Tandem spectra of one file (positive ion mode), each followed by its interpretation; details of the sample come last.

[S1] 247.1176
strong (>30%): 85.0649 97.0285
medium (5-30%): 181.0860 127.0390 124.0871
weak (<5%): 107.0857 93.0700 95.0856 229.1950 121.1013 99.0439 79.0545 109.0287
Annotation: Composition C11H19O6+; not identified further. Elutes at 799 s.
Peaks:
181.0860 = C10H13O3+ (CH6O3 lost)
127.0390 = C6H7O3+
97.0285 = C5H5O2+
85.0649 = C5H9O+

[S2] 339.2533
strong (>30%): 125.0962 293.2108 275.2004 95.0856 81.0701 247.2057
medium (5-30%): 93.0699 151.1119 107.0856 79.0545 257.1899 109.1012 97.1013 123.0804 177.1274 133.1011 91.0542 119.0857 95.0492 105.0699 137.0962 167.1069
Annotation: Ion C20H35O4+, likely [M+H]+ of C20H34O4; structure open. Elutes at 800 s.
Peaks:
293.2108 = C18H29O3+ (C2H6O lost)
275.2004 = C18H27O2+ (C2H8O2 lost)
257.1899 = C18H25O+ (C2H10O3 lost)
247.2057 = C17H27O+ (C3H8O3 lost)
177.1274 = C12H17O+
167.1069 = C10H15O2+
151.1119 = C10H15O+
137.0962 = C9H13O+
133.1011 = C10H13+
125.0962 = C8H13O+
123.0804 = C8H11O+
119.0857 = C9H11+
109.1012 = C8H13+
107.0856 = C8H11+
105.0699 = C8H9+
97.1013 = C7H13+
95.0856 = C7H11+
95.0492 = C6H7O+
93.0699 = C7H9+
91.0542 = C7H7+
81.0701 = C6H9+
79.0545 = C6H7+

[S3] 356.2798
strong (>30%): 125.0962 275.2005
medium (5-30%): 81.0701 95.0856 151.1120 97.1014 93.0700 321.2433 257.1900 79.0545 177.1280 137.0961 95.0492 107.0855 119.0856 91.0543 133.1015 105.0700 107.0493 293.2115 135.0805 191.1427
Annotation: Composition C20H38NO4+; not identified further. Class: Fatty Acyls. Elutes at 800 s.
Peaks:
321.2433 = C20H33O3+ (H2O + NH3 lost)
293.2115 = C18H29O3+ (C2H9NO lost)
275.2005 = C18H27O2+ (C2H11NO2 lost)
257.1900 = C18H25O+ (C2H13NO3 lost)
191.1427 = C13H19O+
177.1280 = C12H17O+
151.1120 = C10H15O+
137.0961 = C9H13O+
135.0805 = C9H11O+
133.1015 = C10H13+
125.0962 = C8H13O+
119.0856 = C9H11+
107.0855 = C8H11+
107.0493 = C7H7O+
105.0700 = C8H9+
97.1014 = C7H13+
95.0856 = C7H11+
95.0492 = C6H7O+
93.0700 = C7H9+
91.0543 = C7H7+
81.0701 = C6H9+
79.0545 = C6H7+

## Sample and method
Organism or sample type: Solanum lycopersicum
Instrument: Q Exactive
This injection: material: Seedling; method: Scherzo column, positive ESI, Q Exactive; time: 24h; extract: methanol-water (1:1)
Title: Tomato Endophyte Positive Mode
Repository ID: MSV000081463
